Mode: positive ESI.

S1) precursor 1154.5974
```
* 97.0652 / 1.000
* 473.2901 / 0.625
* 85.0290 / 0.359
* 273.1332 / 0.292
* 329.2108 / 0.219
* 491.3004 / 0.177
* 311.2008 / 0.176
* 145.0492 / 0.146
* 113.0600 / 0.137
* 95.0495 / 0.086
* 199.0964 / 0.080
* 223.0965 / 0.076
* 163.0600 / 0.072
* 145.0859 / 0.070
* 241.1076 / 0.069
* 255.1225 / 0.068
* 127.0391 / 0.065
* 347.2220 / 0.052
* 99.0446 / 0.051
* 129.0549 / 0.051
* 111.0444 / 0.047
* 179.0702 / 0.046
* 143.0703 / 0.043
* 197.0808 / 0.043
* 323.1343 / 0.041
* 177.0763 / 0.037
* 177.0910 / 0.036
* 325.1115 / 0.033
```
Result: C54H92NO25+; most likely C54H88O25 as [M+NH4]+. No structure assigned. Estimated probability 0.92. Eluted at 5.1 min.
Peak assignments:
- m/z 85.0290 C4H5O2+
- m/z 95.0495 C6H7O+
- m/z 97.0652 C6H9O+
- m/z 99.0446 C5H7O2+
- m/z 111.0444 C6H7O2+
- m/z 113.0600 C6H9O2+
- m/z 127.0391 C6H7O3+
- m/z 129.0549 C6H9O3+
- m/z 143.0703 C7H11O3+
- m/z 145.0492 C6H9O4+
- m/z 145.0859 C7H13O3+
- m/z 163.0600 C6H11O5+
- m/z 179.0702 C10H11O3+
- m/z 197.0808 C10H13O4+
- m/z 199.0964 C10H15O4+
- m/z 223.0965 C12H15O4+
- m/z 241.1076 C12H17O5+
- m/z 255.1225 C13H19O5+
- m/z 273.1332 C13H21O6+
- m/z 311.2008 C21H27O2+
- m/z 323.1343 C13H23O9+
- m/z 329.2108 C21H29O3+
- m/z 347.2220 C21H31O4+
- m/z 473.2901 C28H41O6+
- m/z 491.3004 C28H43O7+

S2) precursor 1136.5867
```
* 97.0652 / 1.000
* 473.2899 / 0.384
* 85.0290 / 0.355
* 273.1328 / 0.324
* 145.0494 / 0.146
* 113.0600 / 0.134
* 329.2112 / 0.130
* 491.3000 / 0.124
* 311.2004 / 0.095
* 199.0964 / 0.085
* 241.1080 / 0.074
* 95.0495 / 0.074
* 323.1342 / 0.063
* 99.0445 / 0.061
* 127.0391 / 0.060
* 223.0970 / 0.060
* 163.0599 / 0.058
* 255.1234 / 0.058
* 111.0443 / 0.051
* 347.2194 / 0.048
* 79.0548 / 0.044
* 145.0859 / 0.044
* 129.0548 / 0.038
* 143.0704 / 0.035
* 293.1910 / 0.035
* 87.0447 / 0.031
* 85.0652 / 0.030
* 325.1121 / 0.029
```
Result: C54H90NO24+; most likely C54H86O24 as [M+NH4]+. No structure assigned. Likely class: Steroids and steroid derivatives. Estimated probability 0.95. Eluted at 5.1 min.
Peak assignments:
- m/z 79.0548 C6H7+
- m/z 85.0290 C4H5O2+
- m/z 95.0495 C6H7O+
- m/z 97.0652 C6H9O+
- m/z 99.0445 C5H7O2+
- m/z 111.0443 C6H7O2+
- m/z 113.0600 C6H9O2+
- m/z 127.0391 C6H7O3+
- m/z 145.0494 C6H9O4+
- m/z 145.0859 C7H13O3+
- m/z 163.0599 C6H11O5+
- m/z 199.0964 C10H15O4+
- m/z 223.0970 C12H15O4+
- m/z 241.1080 C12H17O5+
- m/z 255.1234 C13H19O5+
- m/z 273.1328 C13H21O6+
- m/z 311.2004 C21H27O2+
- m/z 323.1342 C13H23O9+
- m/z 329.2112 C21H29O3+
- m/z 473.2899 C28H41O6+
- m/z 491.3000 C28H43O7+
Structure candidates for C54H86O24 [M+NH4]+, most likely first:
- CCC(C)C(=O)OC1C2C3(C)CCC(OC4CC(OC)C(OC5OC(C)C(OC6OC(CO)C(OC7OC(CO)C(O)C(O)C7O)C(O)C6O)C(OC)C5O)C(C)O4)CC3CCC23OC32CCC(C(C)=O)C2(C)C1OC(C)=O (0.11)
- none of these (0.89)

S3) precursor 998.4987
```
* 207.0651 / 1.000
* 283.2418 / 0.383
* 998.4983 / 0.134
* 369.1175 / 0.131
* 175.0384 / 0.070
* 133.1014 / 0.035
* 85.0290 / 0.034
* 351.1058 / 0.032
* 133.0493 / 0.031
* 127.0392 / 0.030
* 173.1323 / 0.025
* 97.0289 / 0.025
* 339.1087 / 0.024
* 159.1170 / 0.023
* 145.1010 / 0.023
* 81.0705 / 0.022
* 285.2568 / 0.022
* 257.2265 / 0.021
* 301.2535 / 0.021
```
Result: Unknown. Eluted at 5.1 min.

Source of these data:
Sample origin: Stapelia gigantea
Instrument: Orbitrap Fusion
Material: leaf
Setting: botanical garden, adult live plants
Title: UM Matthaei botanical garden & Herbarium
Keywords: Plant peptides
